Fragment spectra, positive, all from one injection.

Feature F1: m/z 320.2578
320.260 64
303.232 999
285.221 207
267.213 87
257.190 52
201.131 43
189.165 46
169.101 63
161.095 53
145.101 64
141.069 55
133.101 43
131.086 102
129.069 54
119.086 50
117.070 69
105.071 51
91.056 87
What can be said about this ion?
The ion is C20H34NO2+. Elutes at 0.7 min.
Annotated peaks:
- 117.070: C9H9+
- 119.086: C9H11+
- 131.086: C10H11+
- 133.101: C10H13+
- 145.101: C11H13+
- 169.101: C13H13+
- 189.165: C14H21+
- 257.190: C18H25O+ (C2H9NO lost)
- 267.213: C20H27+ (2 H2O + NH3 lost)
- 285.221: C20H29O+ (H2O + NH3 lost)
- 303.232: C20H31O2+ (NH3 lost)
- 320.260: C20H34NO2+ (precursor)

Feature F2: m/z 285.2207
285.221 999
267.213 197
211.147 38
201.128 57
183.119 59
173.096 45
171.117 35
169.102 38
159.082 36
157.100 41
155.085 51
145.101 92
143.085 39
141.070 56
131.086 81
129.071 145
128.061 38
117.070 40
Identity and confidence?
The ion is C20H29O+. Elutes at 0.8 min.
Annotated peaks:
- 117.070: C9H9+
- 129.071: C10H9+
- 131.086: C10H11+
- 141.070: C11H9+
- 143.085: C11H11+
- 145.101: C11H13+
- 159.082: C11H11O+
- 169.102: C13H13+
- 171.117: C13H15+
- 173.096: C12H13O+
- 201.128: C14H17O+ (C6H12 lost)
- 267.213: C20H27+ (H2O lost)
- 285.221: C20H29O+ (precursor)

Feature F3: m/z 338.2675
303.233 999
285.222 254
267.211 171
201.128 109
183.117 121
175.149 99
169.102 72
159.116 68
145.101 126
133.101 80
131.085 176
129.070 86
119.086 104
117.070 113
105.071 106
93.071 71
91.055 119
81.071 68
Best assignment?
The ion is C20H36NO3+. Elutes at 0.8 min.
Annotated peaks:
- 91.055: C7H7+
- 93.071: C7H9+
- 105.071: C8H9+
- 117.070: C9H9+
- 119.086: C9H11+
- 129.070: C10H9+
- 131.085: C10H11+
- 133.101: C10H13+
- 145.101: C11H13+
- 169.102: C13H13+
- 175.149: C13H19+
- 183.117: C14H15+
- 267.211: C20H27+ (H9NO3 lost)
- 285.222: C20H29O+ (2 H2O + NH3 lost)
- 303.233: C20H31O2+ (H2O + NH3 lost)

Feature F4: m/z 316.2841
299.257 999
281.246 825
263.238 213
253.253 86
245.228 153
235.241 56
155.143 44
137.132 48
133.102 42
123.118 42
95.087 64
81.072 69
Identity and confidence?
C18H38NO3+; most likely C18H34O3 as [M+NH4]+. No structure assigned. Likely class: Fatty Acyls. Elutes at 1.1 min.
Annotated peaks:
- 123.118: C9H15+
- 133.102: C10H13+
- 137.132: C10H17+
- 155.143: C10H19O+
- 235.241: C17H31+ (CH7NO3 lost)
- 245.228: C18H29+ (H9NO3 lost)
- 253.253: C17H33O+ (CH5NO2 lost)
- 263.238: C18H31O+ (2 H2O + NH3 lost)
- 299.257: C18H35O3+ (NH3 lost)
Structure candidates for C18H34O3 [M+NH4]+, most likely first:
- 10-Oxooctadecanoic acid, CCCCCCCCC(=O)CCCCCCCCC(=O)O (0.19)
- FA 18:1+1O, CCCCCCCCC1OC1CCCCCCCC(=O)O (0.13)
- 9-Oxooctadecanoic acid, CCCCCCCCCC(=O)CCCCCCCC(=O)O (0.10)
- 8-oxo-octadecanoic acid, CCCCCCCCCCC(=O)CCCCCCC(=O)O (0.03)
- 12-Oxooctadecanoic acid, CCCCCCC(=O)CCCCCCCCCCC(=O)O (0.03)
- other (0.52)

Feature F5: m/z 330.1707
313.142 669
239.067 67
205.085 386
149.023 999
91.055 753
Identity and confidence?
[M+NH4]+ of C19H20O4: Benzyl butyl phthalate, CCCCOC(=O)c1ccccc1C(=O)OCc1ccccc1, or an isomer much like it. Likely class: Benzene and substituted derivatives. Elutes at 1.1 min.
Annotated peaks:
- 91.055: C7H7+
- 149.023: C8H5O3+
Structure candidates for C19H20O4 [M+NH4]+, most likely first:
- Benzyl butyl phthalate, CCCCOC(=O)c1ccccc1C(=O)OCc1ccccc1 (0.99)
- other (0.01)

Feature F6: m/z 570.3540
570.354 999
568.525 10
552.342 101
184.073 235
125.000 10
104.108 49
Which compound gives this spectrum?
Lipid: LPC 22:5 (C30H52NO7P, [M+H]+). Double-bond position and branching are not determined. Elutes at 1.4 min.
Annotated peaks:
- 104.108: C5H14NO+
- 125.000: C2H6O4P+
- 184.073: C5H15NO4P+
- 570.354: C30H53NO7P+ (precursor)

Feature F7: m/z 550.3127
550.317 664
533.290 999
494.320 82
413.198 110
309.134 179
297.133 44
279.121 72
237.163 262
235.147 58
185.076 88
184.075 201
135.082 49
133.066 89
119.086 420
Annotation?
Level 4: C23H45ClN7O6+. Elutes at 1.8 min.
Annotated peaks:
- 119.086: C9H11+
- 133.066: C9H9O+
- 135.082: C9H11O+
- 184.075: C6H15ClNO3+
- 235.147: C12H24ClO2+
- 237.163: C12H26ClO2+
- 494.320: C21H45ClN7O4+ (C2O2 lost)
- 533.290: C23H42ClN6O6+ (NH3 lost)
- 550.317: C23H45ClN7O6+ (precursor)

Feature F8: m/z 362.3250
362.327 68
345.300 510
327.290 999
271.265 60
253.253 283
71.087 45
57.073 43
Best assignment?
The ion is C20H44NO4+. Likely class: Glycerolipids. Elutes at 3.2 min.
Annotated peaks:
- 253.253: C17H33O+
- 271.265: C17H35O2+ (C3H9NO2 lost)
- 327.290: C20H39O3+ (H2O + NH3 lost)
- 345.300: C20H41O4+ (NH3 lost)
- 362.327: C20H44NO4+ (precursor)

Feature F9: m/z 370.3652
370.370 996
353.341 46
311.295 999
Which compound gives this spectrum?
The ion is C23H48NO2+. Elutes at 3.3 min.
Annotated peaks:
- 311.295: C20H39O2+ (C3H9N lost)
- 353.341: C23H45O2+ (NH3 lost)
- 370.370: C23H48NO2+ (precursor)

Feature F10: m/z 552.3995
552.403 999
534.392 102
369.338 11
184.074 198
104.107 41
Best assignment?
Lipid: LPC 20:0 (C28H58NO7P, [M+H]+). Elutes at 3.3 min.
Annotated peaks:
- 104.107: C5H14NO+
- 184.074: C5H15NO4P+
- 369.338: C23H45O3+
- 534.392: C28H57NO6P+ (H2O lost)
- 552.403: C28H59NO7P+ (precursor)

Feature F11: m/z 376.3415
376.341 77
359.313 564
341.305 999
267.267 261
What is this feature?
The ion is C21H46NO4+. This ion alone may not settle the call. Elutes at 3.7 min.
Annotated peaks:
- 341.305: C21H41O3+ (H2O + NH3 lost)
- 376.341: C21H46NO4+ (precursor)

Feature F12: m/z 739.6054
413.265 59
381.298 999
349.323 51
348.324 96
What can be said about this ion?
The ion is C42H84NaO8+. Elutes at 3.8 min.
Annotated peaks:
- 381.298: C21H42NaO4+

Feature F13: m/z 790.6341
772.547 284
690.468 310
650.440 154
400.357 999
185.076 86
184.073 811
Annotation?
phosphatidylcholine; PC 36:0; C44H88NO8P; [M+H]+. Only the total of carbons and double bonds is known. Elutes at 3.8 min.
Annotated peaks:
- 184.073: C5H15NO4P+
- 400.357: C27H46NO+

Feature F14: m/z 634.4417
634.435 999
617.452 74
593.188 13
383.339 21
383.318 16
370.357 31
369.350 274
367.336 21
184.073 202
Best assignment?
PC 25:1, C33H64NO8P, [M+H]+; phosphatidylcholine by its class-specific fragments. Elutes at 4.0 min.
Annotated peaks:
- 184.073: C5H15NO4P+
- 383.318: C23H43O4+

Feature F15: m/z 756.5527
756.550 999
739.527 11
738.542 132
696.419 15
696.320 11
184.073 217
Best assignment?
PC 34:3, C42H78NO8P, [M+H]+; phosphatidylcholine by its class-specific fragments. Only the total of carbons and double bonds is known. Elutes at 4.1 min.
Annotated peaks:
- 184.073: C5H15NO4P+
- 738.542: C42H77NO7P+ (H2O lost)
- 739.527: C42H76O8P+ (NH3 lost)
- 756.550: C42H79NO8P+ (precursor)

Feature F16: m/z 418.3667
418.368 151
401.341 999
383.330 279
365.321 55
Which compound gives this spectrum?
The ion is C27H48NO2+. Likely class: Steroids and steroid derivatives. Elutes at 4.2 min.
Annotated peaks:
- 365.321: C27H41+ (2 H2O + NH3 lost)
- 383.330: C27H43O+ (H2O + NH3 lost)
- 401.341: C27H45O2+ (NH3 lost)
- 418.368: C27H48NO2+ (precursor)

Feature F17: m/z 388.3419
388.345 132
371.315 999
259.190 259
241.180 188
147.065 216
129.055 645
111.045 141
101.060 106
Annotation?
The ion is C22H46NO4+. Likely class: Fatty Acyls. Elutes at 4.2 min.
Annotated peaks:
- 101.060: C5H9O2+
- 111.045: C6H7O2+
- 129.055: C6H9O3+
- 147.065: C6H11O4+
- 259.190: C14H27O4+
- 371.315: C22H43O4+ (NH3 lost)
- 388.345: C22H46NO4+ (precursor)

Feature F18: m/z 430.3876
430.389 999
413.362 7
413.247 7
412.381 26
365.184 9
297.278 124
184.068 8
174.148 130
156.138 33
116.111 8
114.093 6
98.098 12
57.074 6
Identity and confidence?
C25H52NO4+; most likely C25H51NO4 as [M+H]+. No structure assigned. Likely class: Fatty Acyls. Elutes at 4.3 min.
Annotated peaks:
- 156.138: C9H18NO+
- 174.148: C9H20NO2+
- 297.278: C19H37O2+
- 412.381: C25H50NO3+ (H2O lost)
- 413.362: C25H49O4+ (NH3 lost)
- 430.389: C25H52NO4+ (precursor)
Structure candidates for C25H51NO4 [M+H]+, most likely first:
- CCCCCCCCCCCCCCCC(=O)OC(C)CN(CC(C)O)CC(C)O (in silico) (0.17)
- other (0.83)

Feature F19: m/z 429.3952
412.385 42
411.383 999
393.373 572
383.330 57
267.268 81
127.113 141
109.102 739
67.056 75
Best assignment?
C26H53O4+; most likely C26H52O4 as [M+H]+. No structure assigned. Likely class: Fatty Acyls. Elutes at 4.6 min.
Annotated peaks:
- 109.102: C8H13+
- 267.268: C18H35O+
- 393.373: C26H49O2+ (2 H2O lost)
- 411.383: C26H51O3+ (H2O lost)

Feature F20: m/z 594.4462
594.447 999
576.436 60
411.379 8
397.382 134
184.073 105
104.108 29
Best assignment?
Fragments are those of a lysophosphatidylcholine. Mass fits LPC 23:0, C31H64NO7P, as [M+H]+. Elutes at 4.8 min.
Annotated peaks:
- 104.108: C5H14NO+
- 184.073: C5H15NO4P+
- 397.382: C29H49+
- 594.447: C31H65NO7P+ (precursor)

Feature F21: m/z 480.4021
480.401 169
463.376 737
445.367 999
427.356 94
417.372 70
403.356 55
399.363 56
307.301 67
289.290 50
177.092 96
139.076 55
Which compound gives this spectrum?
C29H54NO4+; most likely C29H50O4 as [M+NH4]+. No structure assigned. Elutes at 5.1 min.
Annotated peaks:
- 139.076: C8H11O2+
- 177.092: C11H13O2+
- 289.290: C21H37+
- 307.301: C21H39O+
- 399.363: C28H47O+ (CH7NO3 lost)
- 403.356: C27H47O2+ (C2H7NO2 lost)
- 417.372: C28H49O2+ (CH5NO2 lost)
- 427.356: C29H47O2+ (2 H2O + NH3 lost)
- 445.367: C29H49O3+ (H2O + NH3 lost)
- 463.376: C29H51O4+ (NH3 lost)
- 480.401: C29H54NO4+ (precursor)
Structure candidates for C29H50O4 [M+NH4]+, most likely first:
- CC1=C(CCC(C)(O)CCCC(C)CCCC(C)CCCC(C)C)C(=O)C2(C)OC2(C)C1=O (0.16)
- Alpha-Tocospiro A, CC(=O)C1(O)C(C)=C(C)C(=O)C12CCC(C)(CCCC(C)CCCC(C)CCCC(C)C)O2 (0.15)
- CC1=C(C)C(=O)C2(CCC(C)(O)CCCC(C)CCCC(C)CCCC(C)C)OC2(C)C1=O (0.10)
- CC1=C2CCC(C)(CCCC(C)CCCC(C)CCCC(C)C)OC23OC3(C)C(C)(O)C1=O (0.07)
- CC(=O)C12OC(C)(CCCC(C)CCCC(C)CCCC(C)C)CCC1(O)C(=O)C(C)=C2C (0.05)
- other (0.47)

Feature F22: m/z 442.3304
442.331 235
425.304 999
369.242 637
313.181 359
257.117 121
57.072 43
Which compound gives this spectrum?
The ion is C28H44NO3+. Elutes at 5.1 min.
Annotated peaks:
- 257.117: C16H17O3+
- 313.181: C20H25O3+
- 369.242: C24H33O3+ (C4H11N lost)
- 425.304: C28H41O3+ (NH3 lost)
- 442.331: C28H44NO3+ (precursor)

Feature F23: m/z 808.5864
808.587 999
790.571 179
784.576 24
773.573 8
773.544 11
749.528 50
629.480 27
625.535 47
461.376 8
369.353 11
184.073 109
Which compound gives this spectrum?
Level 3: PC 38:5 | C46H82NO8P | [M+H]+. Elutes at 5.2 min.
Annotated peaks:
- 184.073: C5H15NO4P+
- 369.353: C27H45+
- 461.376: C26H54O4P+
- 790.571: C46H81NO7P+ (H2O lost)
- 808.587: C46H83NO8P+ (precursor)

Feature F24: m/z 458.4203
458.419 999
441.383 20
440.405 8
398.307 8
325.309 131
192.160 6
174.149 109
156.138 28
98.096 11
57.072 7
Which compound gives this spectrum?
C27H56NO4+; most likely C27H55NO4 as [M+H]+. No structure assigned. Likely class: Fatty Acyls. Elutes at 5.2 min.
Annotated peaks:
- 98.096: C6H12N+
- 156.138: C9H18NO+
- 174.149: C9H20NO2+
- 192.160: C9H22NO3+
- 325.309: C21H41O2+
- 458.419: C27H56NO4+ (precursor)
Structure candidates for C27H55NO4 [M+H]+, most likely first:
- CCCCCCCCCCCCCCCCCC(=O)OC(C)CN(CC(C)O)CC(C)O (in silico) (0.10)
- other (0.90)

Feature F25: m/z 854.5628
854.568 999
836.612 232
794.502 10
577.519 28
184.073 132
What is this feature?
Fragments are those of a phosphatidylcholine. Mass fits PC 42:10, C50H80NO8P, as [M+H]+. Sum composition; the individual chains are not resolved. Elutes at 5.8 min.
Annotated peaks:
- 184.073: C5H15NO4P+
- 577.519: C37H69O4+
- 854.568: C50H81NO8P+ (precursor)

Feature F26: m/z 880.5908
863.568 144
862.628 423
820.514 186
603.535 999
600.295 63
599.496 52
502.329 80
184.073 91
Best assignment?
Level 3: PI 36:2 | C45H83O13P | [M+NH4]+. Elutes at 6.0 min.
Annotated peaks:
- 502.329: C26H49NO6P+
- 603.535: C39H71O4+
- 820.514: C42H77O13P+•
- 863.568: C45H84O13P+ (NH3 lost)

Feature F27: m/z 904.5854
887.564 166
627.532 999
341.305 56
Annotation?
Fragments are those of a phosphatidylinositol. Mass fits PI 38:4, C47H83O13P, as [M+NH4]+. Only the total of carbons and double bonds is known. Elutes at 6.0 min.
Annotated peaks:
- 341.305: C21H41O3+
- 887.564: C47H84O13P+ (NH3 lost)

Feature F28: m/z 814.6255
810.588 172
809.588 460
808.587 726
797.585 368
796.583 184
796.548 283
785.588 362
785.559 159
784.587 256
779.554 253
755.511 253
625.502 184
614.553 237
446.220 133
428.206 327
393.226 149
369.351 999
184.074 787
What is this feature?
phosphatidylcholine; PC 38:2; C46H88NO8P; [M+H]+. Elutes at 6.4 min.
Annotated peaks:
- 184.074: C5H15NO4P+
- 369.351: C27H45+
- 614.553: C40H72NO3+
- 784.587: C44H83NO8P+ (C2H6 lost)

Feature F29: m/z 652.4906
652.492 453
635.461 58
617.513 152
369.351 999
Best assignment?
C41H66NO5+; most likely C41H62O5 as [M+NH4]+. No structure assigned. Likely class: Steroids and steroid derivatives. Elutes at 6.5 min.
Annotated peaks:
- 369.351: C27H45+
- 652.492: C41H66NO5+ (precursor)

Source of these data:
Source: Rattus norvegicus
Treatment: ad libitum feeding
Method: reversed phase LC-QTOF
Genotype: low capacity runner
Time: 52 weeks of diet
Feeding state: Fed
Material: plasma
Project: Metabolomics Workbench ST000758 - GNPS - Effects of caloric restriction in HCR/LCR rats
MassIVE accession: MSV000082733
